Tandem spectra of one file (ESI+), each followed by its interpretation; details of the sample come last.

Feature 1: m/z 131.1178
44.050	9	C2H6N+ loss of C4H9NO
46.029	21	CH4NO+ loss of C5H11N
58.029	19	C2H4NO+ loss of C4H11N
69.070	42	C5H9+ loss of CH6N2O
72.081	24	C4H10N+ loss of C2H5NO
84.081	12	C5H10N+ loss of CH5NO
85.084	48
86.096	100	C5H12N+ loss of CH3NO
103.054	22
114.091	31	C6H12NO+ loss of NH3
131.118	15	precursor
Call: Likely formula C6H14N2O ([M+H]+, ion C6H15N2O+). Class: Carboxylic acids and derivatives. Eluted at 950 s. Collision energy 50.
Possible structures for C6H14N2O [M+H]+ (probability): N-(5-aminopentyl)formamide, NCCCCCNC=O, p=45%; none of these, p=55%

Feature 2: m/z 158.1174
44.049	8	C2H6N+
56.049	15	C3H6N+
78.955	7
84.045	10	C4H6NO+ loss of C4H10O
84.081	10	C5H10N+ loss of C3H6O2
108.030	6
112.075	7	C6H10NO+ loss of C2H6O
112.112	100	C7H14N+ loss of CH2O2
114.855	6
158.117	56	precursor
Call: Likely formula C8H15NO2 ([M+H]+, ion C8H16NO2+). Eluted at 950 s. Collision energy 50.
Possible structures for C8H15NO2 [M+H]+ (probability): 2-(ethenylamino)-4-methylpentanoic acid, C=CNC(CC(C)C)C(=O)O, p=18%; 2-methyl-4-(2-methylpropyl)-1,3-oxazolidin-5-one, CC(C)CC1NC(C)OC1=O, p=9%; 2-(pentylideneamino)propanoic acid, CCCCC=NC(C)C(=O)O, p=6%; C=CNC(C(=O)O)C(C)CC (in silico), p=5%; none of these, p=62%

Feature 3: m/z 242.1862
70.065	18	C4H8N+
84.081	75	C5H10N+
85.040	35	C3H5N2O+
86.097	57	C5H12N+
112.076	25	C6H10NO+
113.107	32	C6H13N2+
141.102	61	C7H13N2O+
196.059	23
197.165	23	C11H21N2O+ loss of CH3NO
225.160	100	C12H21N2O2+ loss of NH3
242.186	18	precursor
Call: Likely formula C12H23N3O2 ([M+H]+, ion C12H24N3O2+). Eluted at 950 s. Collision energy 50.
Possible structures for C12H23N3O2 [M+H]+ (probability): 3-(4-aminobutyl)-6-(2-methylpropyl)piperazine-2,5-dione, CC(C)CC1NC(=O)C(CCCCN)NC1=O, p=34%; 3-(4-aminobutyl)-6-[(2S)-butan-2-yl]piperazine-2,5-dione, CCC(C)C1NC(=O)C(CCCCN)NC1=O (in silico), p=12%; none of these, p=54%

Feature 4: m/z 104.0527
56.049	100	C3H6N+ loss of CH4S
57.034	6
58.065	17	C3H8N+ loss of CH2S
61.011	57	C2H5S+ loss of C2H5N
87.044	13
Call: Composition C4H10NS+; not identified further. Possibly formed in the source. Eluted at 950 s. Collision energy 50.

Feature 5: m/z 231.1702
55.054	17	C4H7+
69.070	9
72.081	100	C4H10N+
86.096	79	C5H12N+
Call: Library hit: ValylIsoleucine; C11H22N2O3; [M+H]+; CCC(C)C(NC(=O)C(N)C(C)C)C(=O)O. Regioisomers cannot be ruled out by MS2. Compound class: Organic acids and derivatives / Carboxylic acids and derivatives. Eluted at 951 s. Collision energy 50.

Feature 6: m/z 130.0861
84.044	18	C4H6NO+ loss of C2H6O
84.081	100	C5H10N+ loss of CH2O2
130.086	21	precursor
Call: Composition C6H12NO2+; not identified further. Class: Carboxylic acids and derivatives. Possibly formed in the source. Eluted at 951 s. Collision energy 50.

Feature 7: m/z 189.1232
44.050	56	C2H6N+
69.031	13
69.070	17	C5H9+
72.081	93	C4H10N+
86.096	100	C5H12N+
88.080	14
104.877	14
120.081	30
Call: Composition C8H17N2O3+; not identified further. Class: Carboxylic acids and derivatives. Possibly formed in the source. Eluted at 951 s. Collision energy 50.

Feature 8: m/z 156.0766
82.053	6
83.060	12	C4H7N2+ (*Cc1cnc[nH]1)
93.045	11	C5H5N2+ loss of CH5NO2
95.061	9	C5H7N2+ loss of CH3NO2
110.071	100	C5H8N3+ histidine immonium
156.078	7	precursor
Call: Level 2: histidine | C6H9N3O2 | [M+H]+ | NC(Cc1cnc[nH]1)C(=O)O No standard was run, so an isomer is possible. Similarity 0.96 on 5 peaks. Eluted at 951 s. Collision energy 50.

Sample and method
Organism or sample type: Escherichia coli
Instrument: Thermo Orbitrap Exploris 240
Material: culture supernatant
Time: 0 h
Treatment: untreated growth control
Strain: clinical isolate
Dataset: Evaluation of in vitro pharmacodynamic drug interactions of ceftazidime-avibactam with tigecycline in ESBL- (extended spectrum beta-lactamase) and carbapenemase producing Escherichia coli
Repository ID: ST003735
